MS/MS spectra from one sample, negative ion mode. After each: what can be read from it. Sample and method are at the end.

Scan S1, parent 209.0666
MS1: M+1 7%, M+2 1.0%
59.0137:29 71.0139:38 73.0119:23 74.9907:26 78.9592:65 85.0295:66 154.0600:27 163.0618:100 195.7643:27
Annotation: Composition C7H13O7-; not identified further. Confidence 1.00. It comes off at 75 s. Collision energy 60.

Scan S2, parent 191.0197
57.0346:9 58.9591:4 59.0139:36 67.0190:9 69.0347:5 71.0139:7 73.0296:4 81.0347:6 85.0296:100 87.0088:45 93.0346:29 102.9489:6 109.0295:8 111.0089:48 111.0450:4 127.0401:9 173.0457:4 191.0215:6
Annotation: Ion C6H7O7-, likely [M-H]- of C6H8O7; structure open. Confidence 0.97. It comes off at 93 s. Collision energy 60.
Candidates for C6H8O7 [M-H]-, with the chance of each: Citric acid, O=C(O)CC(O)(CC(=O)O)C(=O)O 21%; galactaro-1,5-lactone, O=C1OC(C(=O)O)C(O)C(O)C1O 21%; Glucaro-1,4-lactone, O=C1OC(C(O)C(=O)O)C(O)C1O 18%; 2,3,4,5-tetrahydroxy-6-oxohex-2-enoic acid, O=CC(O)C(O)C(O)=C(O)C(=O)O 7%; something else 33%

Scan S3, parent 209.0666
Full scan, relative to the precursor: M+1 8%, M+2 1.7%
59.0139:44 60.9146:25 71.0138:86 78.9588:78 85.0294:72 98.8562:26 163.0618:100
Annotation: Composition C7H13O7-; not identified further. Likely class: Organooxygen compounds. Confidence 1.00. It comes off at 84 s. Collision energy 60.

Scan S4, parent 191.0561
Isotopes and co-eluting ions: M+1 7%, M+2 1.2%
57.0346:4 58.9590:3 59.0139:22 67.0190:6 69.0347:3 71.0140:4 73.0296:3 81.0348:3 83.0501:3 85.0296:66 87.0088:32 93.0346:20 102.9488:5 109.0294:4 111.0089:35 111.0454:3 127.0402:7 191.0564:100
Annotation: [M-H]- of Quinic acid (C7H12O6); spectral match. C1(O)C(O)CC(O)(C(=O)O)CC1O. It comes off at 91 s. Collision energy 60.

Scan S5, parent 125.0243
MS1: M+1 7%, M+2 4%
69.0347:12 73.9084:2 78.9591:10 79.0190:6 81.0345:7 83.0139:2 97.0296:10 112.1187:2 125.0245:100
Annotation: Composition C6H5O3-; not identified further. Likely class: Phenols. Confidence 1.00. It comes off at 89 s. Collision energy 60.

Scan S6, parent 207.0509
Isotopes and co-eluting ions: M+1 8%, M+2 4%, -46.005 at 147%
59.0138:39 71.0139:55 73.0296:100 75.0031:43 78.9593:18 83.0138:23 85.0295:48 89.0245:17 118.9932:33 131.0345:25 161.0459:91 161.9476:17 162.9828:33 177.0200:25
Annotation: Composition C7H11O7-; not identified further. Confidence 1.00. It comes off at 86 s. Collision energy 60.

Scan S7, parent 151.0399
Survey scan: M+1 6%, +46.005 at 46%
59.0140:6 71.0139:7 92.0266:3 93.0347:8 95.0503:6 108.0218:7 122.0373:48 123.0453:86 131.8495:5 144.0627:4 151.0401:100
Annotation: Composition C8H7O3-; not identified further. Confidence 1.00. It comes off at 92 s. Collision energy 60.

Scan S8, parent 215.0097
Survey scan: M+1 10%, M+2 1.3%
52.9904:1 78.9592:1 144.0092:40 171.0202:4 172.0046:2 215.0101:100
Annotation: Ion C10H3N2O4-, likely [M-H]- of C10H4N2O4; structure open. Confidence 0.99. It comes off at 84 s. Collision energy 60.
Candidates for C10H4N2O4 [M-H]-, with the chance of each: pyrrolo[3,4-f]isoindole-1,3,5,7-tetrone, O=c1[nH]c(=O)c2cc3c(=O)[nH]c(=O)c3cc12 49%; pyrrolo[3,4-e]isoindole-1,3,6,8-tetrone, O=c1[nH]c(=O)c2c1ccc1c(=O)[nH]c(=O)c12 11%; 3,5-diiminofuro[3,4-f][2]benzofuran-1,7-dione, N=c1oc(=O)c2cc3c(=O)oc(=N)c3cc12 4%; something else 36%

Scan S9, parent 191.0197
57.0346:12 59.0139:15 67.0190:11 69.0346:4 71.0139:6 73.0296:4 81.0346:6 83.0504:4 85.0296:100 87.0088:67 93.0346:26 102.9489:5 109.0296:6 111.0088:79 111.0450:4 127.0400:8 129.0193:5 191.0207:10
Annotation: C6H8O7, [M-H]-: Citric acid or an isomer (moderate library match). O=C(O)CC(O)(CC(=O)O)C(=O)O. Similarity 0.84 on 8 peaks. It comes off at 76 s. Collision energy 60.

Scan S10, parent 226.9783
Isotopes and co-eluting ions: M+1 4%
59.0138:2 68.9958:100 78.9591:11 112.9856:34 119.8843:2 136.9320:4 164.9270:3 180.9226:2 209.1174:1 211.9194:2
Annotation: Composition C4HF6O4-; not identified further. Confidence 0.98. It comes off at 83 s. Collision energy 60.

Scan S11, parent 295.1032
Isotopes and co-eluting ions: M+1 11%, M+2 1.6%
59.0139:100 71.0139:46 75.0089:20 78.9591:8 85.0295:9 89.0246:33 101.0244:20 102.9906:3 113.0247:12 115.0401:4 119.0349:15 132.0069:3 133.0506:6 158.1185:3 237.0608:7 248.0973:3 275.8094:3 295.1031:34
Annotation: Ion C11H19O9-, likely [M-H]- of C11H20O9; structure open. Confidence 0.96. It comes off at 75 s. Collision energy 60.

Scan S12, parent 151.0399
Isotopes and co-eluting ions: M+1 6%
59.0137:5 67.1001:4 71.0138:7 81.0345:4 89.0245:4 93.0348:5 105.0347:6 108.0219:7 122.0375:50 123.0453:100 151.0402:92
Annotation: Composition C8H7O3-; not identified further. Confidence 1.00. It comes off at 83 s. Collision energy 60.

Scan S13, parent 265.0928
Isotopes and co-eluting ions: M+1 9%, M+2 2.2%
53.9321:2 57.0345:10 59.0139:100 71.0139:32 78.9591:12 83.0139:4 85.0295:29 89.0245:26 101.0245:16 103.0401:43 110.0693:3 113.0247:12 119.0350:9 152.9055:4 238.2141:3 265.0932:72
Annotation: Composition C10H17O8-; not identified further. Confidence 1.00. It comes off at 91 s. Collision energy 60.

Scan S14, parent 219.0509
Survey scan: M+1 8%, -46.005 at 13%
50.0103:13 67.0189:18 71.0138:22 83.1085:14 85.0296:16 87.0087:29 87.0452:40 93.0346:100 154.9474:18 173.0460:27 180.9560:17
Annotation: Composition C8H11O7-; not identified further. Confidence 1.00. It comes off at 79 s. Collision energy 60.

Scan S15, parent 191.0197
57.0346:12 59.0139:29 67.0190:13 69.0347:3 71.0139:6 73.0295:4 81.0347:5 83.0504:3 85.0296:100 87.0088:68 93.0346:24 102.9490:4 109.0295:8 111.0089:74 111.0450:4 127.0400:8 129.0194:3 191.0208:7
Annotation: [M-H]- of C6H8O7. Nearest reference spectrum Citric acid, O=C(O)CC(O)(CC(=O)O)C(=O)O; the fit is partial, so an isomer is as likely. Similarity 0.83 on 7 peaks. It comes off at 85 s. Collision energy 60.

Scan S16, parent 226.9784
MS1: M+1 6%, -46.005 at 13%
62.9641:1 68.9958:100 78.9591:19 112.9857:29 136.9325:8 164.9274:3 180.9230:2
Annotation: Composition C4HF6O4-; not identified further. Confidence 0.98. It comes off at 92 s. Collision energy 60.

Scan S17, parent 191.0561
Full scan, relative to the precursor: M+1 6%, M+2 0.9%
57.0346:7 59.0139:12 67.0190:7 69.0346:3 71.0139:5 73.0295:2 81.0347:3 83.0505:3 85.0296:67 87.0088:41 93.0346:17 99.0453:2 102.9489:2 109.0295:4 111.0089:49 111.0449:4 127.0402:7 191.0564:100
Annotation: [M-H]- of C7H12O6. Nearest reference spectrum Quinic acid, O=C(O)C1(O)CC(O)C(O)C(O)C1; the fit is partial, so an isomer is as likely. It comes off at 83 s. Collision energy 60.

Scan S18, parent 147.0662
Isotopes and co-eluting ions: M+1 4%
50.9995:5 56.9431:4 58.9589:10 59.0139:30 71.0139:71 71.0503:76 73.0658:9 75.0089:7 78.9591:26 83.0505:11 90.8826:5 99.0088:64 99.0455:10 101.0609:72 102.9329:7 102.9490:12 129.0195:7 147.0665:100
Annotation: Composition C6H11O4-; not identified further. Confidence 1.00. It comes off at 88 s. Collision energy 60.

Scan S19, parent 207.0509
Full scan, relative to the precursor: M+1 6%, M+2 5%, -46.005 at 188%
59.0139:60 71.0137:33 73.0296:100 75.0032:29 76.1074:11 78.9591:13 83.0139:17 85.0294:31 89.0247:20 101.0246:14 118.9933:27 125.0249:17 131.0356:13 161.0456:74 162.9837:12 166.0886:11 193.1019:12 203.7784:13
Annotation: Composition C7H11O7-; not identified further. Confidence 1.00. It comes off at 77 s. Collision energy 60.

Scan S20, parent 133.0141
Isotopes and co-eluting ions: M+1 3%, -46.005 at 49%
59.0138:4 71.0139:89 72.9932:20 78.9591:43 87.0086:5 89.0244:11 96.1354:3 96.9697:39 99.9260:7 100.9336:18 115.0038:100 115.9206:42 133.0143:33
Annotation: Composition C4H5O5-; not identified further. Confidence 1.00. It comes off at 91 s. Collision energy 60.

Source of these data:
Species: Quercus ilex
Mass spectrometer: Thermo Q Exactive Orbitrap
This injection: treatment: combined stress (P. cinnamomi inoculation plus drought); material: leaf; method: negative mode; time: day 12; chromatography: Reversed phase; ACQUITY UPLC BEH C18 (100 x 2.1mm,1.7um)
Project: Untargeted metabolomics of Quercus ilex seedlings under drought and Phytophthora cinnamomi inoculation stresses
